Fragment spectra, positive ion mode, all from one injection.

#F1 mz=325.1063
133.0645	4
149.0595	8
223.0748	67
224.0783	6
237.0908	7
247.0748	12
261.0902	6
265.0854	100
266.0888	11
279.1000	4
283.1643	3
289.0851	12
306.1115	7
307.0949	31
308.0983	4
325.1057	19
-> Composition C19H17O5+; not identified further. It comes off at 253 s.
Peak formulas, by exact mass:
  149.0595 C9H9O2+
  223.0748 C15H11O2+
  237.0908 C16H13O2+ (C3H4O3 lost)
  247.0748 C17H11O2+ (C2H6O3 lost)
  261.0902 C18H13O2+ (CH2O2 + H2O lost)
  265.0854 C17H13O3+ (C2H4O2 lost)
  289.0851 C19H13O3+ (2 H2O lost)
  307.0949 C19H15O4+ (H2O lost)
  325.1057 precursor

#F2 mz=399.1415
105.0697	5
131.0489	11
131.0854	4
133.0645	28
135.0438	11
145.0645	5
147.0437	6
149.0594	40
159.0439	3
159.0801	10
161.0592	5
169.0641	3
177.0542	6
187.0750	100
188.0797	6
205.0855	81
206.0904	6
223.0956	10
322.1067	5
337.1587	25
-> Likely formula C22H22O7 ([M+H]+, ion C22H23O7+). It comes off at 254 s.
Peak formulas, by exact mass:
  105.0697 C8H9+
  131.0489 C9H7O+
  133.0645 C9H9O+
  135.0438 C8H7O2+
  145.0645 C10H9O+
  147.0437 C9H7O2+
  149.0594 C9H9O2+
  159.0801 C11H11O+
  161.0592 C10H9O2+
  177.0542 C10H9O3+
  187.0750 C12H11O2+
  205.0855 C12H13O3+
  223.0956 C12H15O4+

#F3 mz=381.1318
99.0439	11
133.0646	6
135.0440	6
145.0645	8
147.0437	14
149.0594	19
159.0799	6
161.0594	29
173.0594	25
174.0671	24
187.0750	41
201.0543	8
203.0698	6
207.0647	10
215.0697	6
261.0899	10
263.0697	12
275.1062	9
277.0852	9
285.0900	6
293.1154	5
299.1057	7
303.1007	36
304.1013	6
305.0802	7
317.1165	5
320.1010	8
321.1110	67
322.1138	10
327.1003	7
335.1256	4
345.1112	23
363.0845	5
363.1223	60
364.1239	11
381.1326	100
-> Composition C22H21O6+; not identified further. It comes off at 256 s.
Peak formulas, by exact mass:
  99.0439 C5H7O2+
  133.0646 C9H9O+
  135.0440 C8H7O2+
  145.0645 C10H9O+
  147.0437 C9H7O2+
  149.0594 C9H9O2+
  159.0799 C11H11O+
  161.0594 C10H9O2+
  173.0594 C11H9O2+
  174.0671 C11H10O2+•
  187.0750 C12H11O2+
  201.0543 C12H9O3+
  203.0698 C12H11O3+
  207.0647 C11H11O4+
  215.0697 C13H11O3+
  261.0899 C18H13O2+
  263.0697 C17H11O3+
  275.1062 C19H15O2+
  277.0852 C18H13O3+
  285.0900 C20H13O2+ (C2H8O4 lost)
  299.1057 C21H15O2+ (CH6O4 lost)
  303.1007 C20H15O3+ (C2H6O3 lost)
  305.0802 C19H13O4+ (C3H8O2 lost)
  317.1165 C21H17O3+ (CH2O2 + H2O lost)
  321.1110 C20H17O4+ (C2H4O2 lost)
  327.1003 C22H15O3+ (3 H2O lost)
  345.1112 C22H17O4+ (2 H2O lost)
  363.1223 C22H19O5+ (H2O lost)
  381.1326 precursor

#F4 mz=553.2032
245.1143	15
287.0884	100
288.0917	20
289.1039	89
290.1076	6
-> Likely formula C28H34O10 ([M+Na]+, ion C28H34NaO10+). It comes off at 251 s.
Peak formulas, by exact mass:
  245.1143 C13H18NaO3+
  287.0884 C14H16NaO5+
  289.1039 C14H18NaO5+

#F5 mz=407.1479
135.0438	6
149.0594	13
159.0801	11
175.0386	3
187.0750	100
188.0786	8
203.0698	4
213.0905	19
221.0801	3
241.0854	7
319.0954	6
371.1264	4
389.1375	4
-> Likely formula C24H22O6 ([M+H]+, ion C24H23O6+). It comes off at 252 s.
Peak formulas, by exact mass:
  135.0438 C8H7O2+
  149.0594 C9H9O2+
  159.0801 C11H11O+
  187.0750 C12H11O2+
  203.0698 C12H11O3+
  213.0905 C14H13O2+
  241.0854 C15H13O3+
  319.0954 C20H15O4+ (C4H8O2 lost)
  389.1375 C24H21O5+ (H2O lost)

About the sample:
Sample origin: Alternaria
Acquired on: Q Exactive
Material: fungal culture extract
Extract: ethyl acetate
Time: 3 weeks
Method: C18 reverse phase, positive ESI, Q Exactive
Study: Chemical and Genetic Fungal Diversity
